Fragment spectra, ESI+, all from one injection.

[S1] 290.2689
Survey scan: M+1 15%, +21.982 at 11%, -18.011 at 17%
290.2690:999[precursor] 270.0345:55 242.2486:231[C15H32NO+ (loss of CH4O2)] 90.9769:71
ID: Ion formula C16H36NO3+; adduct and structure open. (p = 0.92). Observed at 23.1 min. CE 25.
Chance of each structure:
16-hydroxypalmitic acid, O=C(O)CCCCCCCCCCCCCCCO as [M+NH4]+, p=0.10
dodecyl-hydroxy-bis(2-hydroxyethyl)azanium, CCCCCCCCCCCC[N+](O)(CCO)CCO as [M]+, p=0.03
other, p=0.87

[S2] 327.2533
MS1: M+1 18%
327.2533:999[precursor] 168.0078:530 109.1014:813[C8H13+] 109.0657:675[C7H9O+] 97.1017:701[C7H13+] 89.0603:925
ID: Ion formula C19H35O4+; adduct and structure open. (p = 0.90). Observed at 21.9 min. CE 25.
Chance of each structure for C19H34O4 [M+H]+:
CCCCC(C)CC1(CC)C=C(CC)C(CC(=O)OCC)OO1, p=0.07
Avocadyne Acetate, C#CCCCCCCCCCCCC(O)CC(O)COC(C)=O, p=0.04
other, p=0.89

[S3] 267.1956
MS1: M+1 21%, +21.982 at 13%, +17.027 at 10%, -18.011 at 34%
267.1963:999[precursor] 249.1854:545[C16H25O2+ (loss of H2O)] 179.1079:279[C11H15O2+ (loss of C5H12O)] 164.9313:402 142.0092:294 119.0859:342[C9H11+] 109.1018:316[C8H13+] 95.0864:334[C7H11+] 81.0708:348[C6H9+]
ID: Ion formula C16H27O3+; adduct and structure open. (p = 0.99). Observed at 21.8 min. CE 25.
Chance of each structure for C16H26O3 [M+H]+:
CC1(C)CCCC2(C)C1CC(O)C1(C)OC(=O)CC21, p=0.14
CC1CCC2C(C)COC3CC4(C)CCC1C32OO4, p=0.06
CC1CCC2C(C)C(C)OC3OC4(C)CCC1C32O4, p=0.03
other, p=0.77

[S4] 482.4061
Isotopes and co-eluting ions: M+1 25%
408.2484:388 341.1532:370 283.1756:625[C12H27O7+] 133.0864:885 104.9473:340 104.1369:318 89.0604:999
ID: Likely formula C25H52O7 ([M+NH4]+, ion C25H56NO7+). Class: Organooxygen compounds. (p = 0.94). Observed at 22.2 min. CE 25.
Chance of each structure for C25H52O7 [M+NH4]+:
CCCCCCCCCCCCCOCCOCCOCCOCCOCCOCCO, p=0.30
CCCCCCCCCCCC(C)OCCOCCOCCOCCOCCOCCO (in silico), p=0.04
CC(C)CCCCCCCCCCOCCOCCOCCOCCOCCOCCO, p=0.03
other, p=0.63

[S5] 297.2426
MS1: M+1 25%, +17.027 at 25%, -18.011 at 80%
297.2415:214[precursor] 279.2323:999[C18H31O2+ (loss of H2O)] 261.2215:161 251.2372:131[C17H31O+ (loss of CH2O2)] 156.8826:117 135.1167:187[C10H15+] 135.0806:163[C9H11O+] 121.1013:208[C9H13+] 109.1015:315[C8H13+] 107.0855:148[C8H11+] 95.0860:278[C7H11+] 81.0706:318[C6H9+]
ID: Ion formula C18H33O3+; adduct and structure open. (p = 1.00). Observed at 23.3 min. CE 25.

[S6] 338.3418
248.2382:80 156.9442:74 116.8922:75 88.1127:999[C5H14N+]
ID: Ion formula C22H44NO+; adduct and structure open. (p = 0.95). Observed at 22.1 min. CE 25.
Chance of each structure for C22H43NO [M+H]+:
N-pentylheptadec-9-enamide, CCCCCCCC=CCCCCCCCC(=O)NCCCCC, p=0.35
other, p=0.65

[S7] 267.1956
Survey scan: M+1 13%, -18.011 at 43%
267.1964:999[precursor] 249.1850:480 119.0853:438[C9H11+] 95.0861:550[C7H11+] 93.0704:470[C7H9+]
ID: Ion formula C16H27O3+; adduct and structure open. (p = 0.98). Observed at 22.1 min. CE 25.
Chance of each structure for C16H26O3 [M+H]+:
CC1CCC2C(C)COC3CC4(C)CCC1C32OO4, p=0.35
CC1CCC2C(C)C(C)OC3OC4(C)CCC1C32O4, p=0.12
CC1CCC2C(C)COC3OC4(C)CCC1C32CO4, p=0.12
other, p=0.41

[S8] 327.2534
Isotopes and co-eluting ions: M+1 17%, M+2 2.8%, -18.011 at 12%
327.2528:999[precursor] 127.1117:806[C8H15O+] 124.8571:623 109.1016:954[C8H13+] 89.0603:931 86.8771:587 83.0859:991[C6H11+] 81.0704:703[C6H9+]
ID: Ion formula C19H35O4+; adduct and structure open. (p = 1.00). Observed at 21.3 min. CE 25.

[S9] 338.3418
338.3435:117[precursor] 223.0548:76 149.1313:77 97.1013:86[C7H13+] 88.1127:999[C5H14N+]
ID: Ion formula C22H44NO+; adduct and structure open. (p = 0.98). Observed at 22.2 min. CE 25.
Chance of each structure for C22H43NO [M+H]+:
N-pentylheptadec-9-enamide, CCCCCCCC=CCCCCCCCC(=O)NCCCCC, p=0.35
other, p=0.65

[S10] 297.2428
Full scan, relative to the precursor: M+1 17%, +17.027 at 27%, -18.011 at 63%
297.2418:248[precursor] 286.8179:162 279.2335:999[C18H31O2+ (loss of H2O)] 261.2216:330[C18H29O+ (loss of 2 H2O)] 234.9990:144 176.9964:152 169.1591:249[C11H21O+] 135.1186:151 127.1123:138[C8H15O+] 123.1171:145[C9H15+] 121.1018:296[C9H13+] 119.0861:157[C9H11+] 109.1019:214[C8H13+] 106.8843:141 95.0861:351[C7H11+] 85.1019:204[C6H13+] 83.0860:167[C6H11+]
ID: Ion formula C18H33O3+; adduct and structure open. (p = 1.00). Observed at 21.4 min. CE 25.

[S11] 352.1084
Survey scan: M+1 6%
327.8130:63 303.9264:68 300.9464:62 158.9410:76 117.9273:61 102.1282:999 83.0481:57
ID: No annotation. Observed at 22.3 min. CE 25.

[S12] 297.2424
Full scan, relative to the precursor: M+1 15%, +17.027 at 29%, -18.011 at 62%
279.2326:999[C18H31O2+ (loss of H2O)] 261.2209:262 243.2119:251[C18H27+ (loss of 3 H2O)] 169.1591:279[C11H21O+] 109.1015:221[C8H13+] 95.0861:460[C7H11+] 85.1015:173[C6H13+] 83.0861:138[C6H11+] 81.0705:387[C6H9+]
ID: Ion formula C18H33O3+; adduct and structure open. (p = 1.00). Observed at 23.4 min. CE 25.

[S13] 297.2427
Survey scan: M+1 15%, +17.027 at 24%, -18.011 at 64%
292.8343:163 279.2324:999[C18H31O2+ (loss of H2O)] 261.2218:269[C18H29O+ (loss of 2 H2O)] 251.2383:261[C17H31O+ (loss of CH2O2)] 243.2102:322 232.8264:169 169.1595:221[C11H21O+] 159.1182:181[C12H15+] 129.8261:203 121.1013:253[C9H13+] 109.1015:201[C8H13+] 100.0458:165 95.0861:271[C7H11+] 81.0707:411[C6H9+] 77.0926:191
ID: Ion formula C18H33O3+; adduct and structure open. (p = 1.00). Observed at 22.1 min. CE 25.

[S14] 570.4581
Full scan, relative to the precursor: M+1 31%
371.2248:482 177.1123:760[C8H17O4+] 133.0860:961[C6H13O3+] 89.0604:999[C4H9O2+]
ID: Likely formula C29H60O9 ([M+NH4]+, ion C29H64NO9+). Class: Organooxygen compounds. (p = 0.95). Observed at 23.0 min. CE 25.
Chance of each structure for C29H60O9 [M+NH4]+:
CCCCCCCCCCCC(C)OCCOCCOCCOCCOCCOCCOCCOCCO, p=0.26
CCCCCCCCCCCCCOCCOCCOCCOCCOCCOCCOCCOCCO, p=0.14
CCCCCCCCCCC(CC)OCCOCCOCCOCCOCCOCCOCCOCCO (in silico), p=0.04
CCCCCCC(CCCCCC)OCCOCCOCCOCCOCCOCCOCCOCCO (in silico), p=0.03
other, p=0.53

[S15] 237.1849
237.1855:999[precursor] 160.1402:356 149.0972:384[C10H13O+ (loss of C5H12O)] 131.8989:338 119.0861:510[C9H11+] 98.8828:364 93.0706:325[C7H9+]
ID: Ion formula C15H25O2+; adduct and structure open. (p = 0.94). Observed at 23.2 min. CE 25.

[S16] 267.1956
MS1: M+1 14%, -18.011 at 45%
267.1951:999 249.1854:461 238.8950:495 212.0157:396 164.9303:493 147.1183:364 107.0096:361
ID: Not annotated. Observed at 22.5 min. CE 25.

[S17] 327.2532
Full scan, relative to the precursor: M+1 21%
327.2538:999[precursor] 304.2807:275 225.0799:286 221.0019:277 123.1167:320[C9H15+] 109.1015:557[C8H13+] 97.1019:440[C7H13+] 95.0862:433[C7H11+] 83.0860:280[C6H11+]
ID: Ion formula C19H35O4+; adduct and structure open. (p = 1.00). Observed at 22.0 min. CE 25.
Chance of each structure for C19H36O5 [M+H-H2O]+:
bempedoic acid, CC(C)(CCCCCC(O)CCCCCC(C)(C)C(=O)O)C(=O)O, p=0.47
other, p=0.53

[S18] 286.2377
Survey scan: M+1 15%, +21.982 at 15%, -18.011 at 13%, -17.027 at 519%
269.2120:719[C16H29O3+ (loss of NH3)] 251.2012:999[C16H27O2+ (loss of H2O + NH3)] 217.2647:393 175.1467:359
ID: Ion formula C16H32NO3+; adduct and structure open. (p = 0.96). Observed at 23.0 min. CE 25.

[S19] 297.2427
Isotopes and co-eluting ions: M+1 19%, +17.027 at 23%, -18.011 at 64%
279.2322:999[C18H31O2+ (loss of H2O)] 243.2109:225 169.1588:210[C11H21O+] 150.1028:166 135.1172:160[C10H15+] 121.1010:235[C9H13+] 109.1016:219[C8H13+] 101.0573:157 95.0863:388[C7H11+] 81.0706:237[C6H9+] 79.0549:196[C6H7+]
ID: Ion formula C18H33O3+; adduct and structure open. (p = 1.00). Observed at 22.5 min. CE 25.

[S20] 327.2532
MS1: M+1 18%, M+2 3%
327.2527:999[precursor] 255.2972:358 133.0864:703 127.1124:571[C8H15O+] 95.0858:389[C7H11+] 81.0710:367[C6H9+]
ID: Ion formula C19H35O4+; adduct and structure open. (p = 0.93). Observed at 22.2 min. CE 25.
Chance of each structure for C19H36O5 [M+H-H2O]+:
bempedoic acid, CC(C)(CCCCCC(O)CCCCCC(C)(C)C(=O)O)C(=O)O, p=0.27
other, p=0.73

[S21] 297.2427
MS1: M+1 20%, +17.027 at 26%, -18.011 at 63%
297.2426:281[precursor] 279.2326:999[C18H31O2+ (loss of H2O)] 261.2215:296 243.2115:282[C18H27+ (loss of 3 H2O)] 214.9483:163 199.1685:171 145.8374:154 135.1172:275[C10H15+] 109.1018:240[C8H13+] 95.0862:484[C7H11+] 83.0860:224[C6H11+] 81.0707:185[C6H9+]
ID: Ion formula C18H33O3+; adduct and structure open. (p = 1.00). Observed at 21.7 min. CE 25.

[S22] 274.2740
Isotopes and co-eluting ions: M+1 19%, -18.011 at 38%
274.2740:999[precursor] 109.1432:19 106.0863:24[C4H12NO2+] 88.0762:24[C4H10NO+]
ID: Ion formula C16H36NO2+; adduct and structure open. (p = 0.98). Observed at 22.0 min. CE 25.
Chance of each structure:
Palmitic acid, CCCCCCCCCCCCCCCC(=O)O as [M+NH4]+, p=0.30
Lauryldiethanolamine, CCCCCCCCCCCCN(CCO)CCO as [M+H]+, p=0.09
other, p=0.61

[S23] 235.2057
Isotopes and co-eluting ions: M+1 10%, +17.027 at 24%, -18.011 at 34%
235.2060:999[precursor] 217.1953:937[C16H25+ (loss of H2O)] 147.1167:471[C11H15+ (loss of C5H12O)] 85.8805:387 81.0705:517[C6H9+]
ID: Ion formula C16H27O+; adduct and structure open. (p = 0.96). Observed at 22.5 min. CE 25.
Chance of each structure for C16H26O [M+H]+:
tetracyclo[10.2.2.01,10.04,9]hexadecan-14-ol, OC1CC2CCC13CCC1CCCCC1C3C2, p=0.27
CC(C)C1(O)CC2(CC3CC4CC3CC2C4)C1, p=0.06
1-(2-adamantyl)-3-methylidenepentan-1-ol, C=C(CC)CC(O)C1C2CC3CC(C2)CC1C3, p=0.05
other, p=0.62

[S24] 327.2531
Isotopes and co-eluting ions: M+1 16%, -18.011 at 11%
327.2530:670[precursor] 127.1119:644[C8H15O+] 95.0864:487[C7H11+] 89.0603:999 83.0862:391[C6H11+]
ID: Ion formula C19H35O4+; adduct and structure open. (p = 1.00). Observed at 22.4 min. CE 25.
Chance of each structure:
bempedoic acid, CC(C)(CCCCCC(O)CCCCCC(C)(C)C(=O)O)C(=O)O as [M+H-H2O]+, p=0.30
Avocadyne 2-acetate, C#CCCCCCCCCCCCC(O)CC(CO)OC(C)=O as [M+H]+, p=0.05
CCCCCC1OC1CC1OC1CCCCCCCC(=O)OC as [M+H]+, p=0.04
other, p=0.61

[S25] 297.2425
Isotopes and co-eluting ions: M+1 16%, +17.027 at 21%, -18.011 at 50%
297.2415:370[precursor] 283.8080:224 279.2325:999[C18H31O2+ (loss of H2O)] 261.2209:285 195.2324:166 169.1577:156 109.1016:222[C8H13+] 95.0862:428[C7H11+] 81.0705:220[C6H9+]
ID: Ion formula C18H33O3+; adduct and structure open. (p = 1.00). Observed at 22.9 min. CE 25.

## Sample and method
Sample origin: Homo sapiens
Instrument: Thermo Q Exactive Orbitrap
Medium: DMEM with 10% fetal bovine serum
Genotype: STBD1 knockdown (shSTBD1)
Material: renal cancer cells
Method: positive ion mode
Extract: methanol-chloroform lipid extraction
Strain: RCC4
Project: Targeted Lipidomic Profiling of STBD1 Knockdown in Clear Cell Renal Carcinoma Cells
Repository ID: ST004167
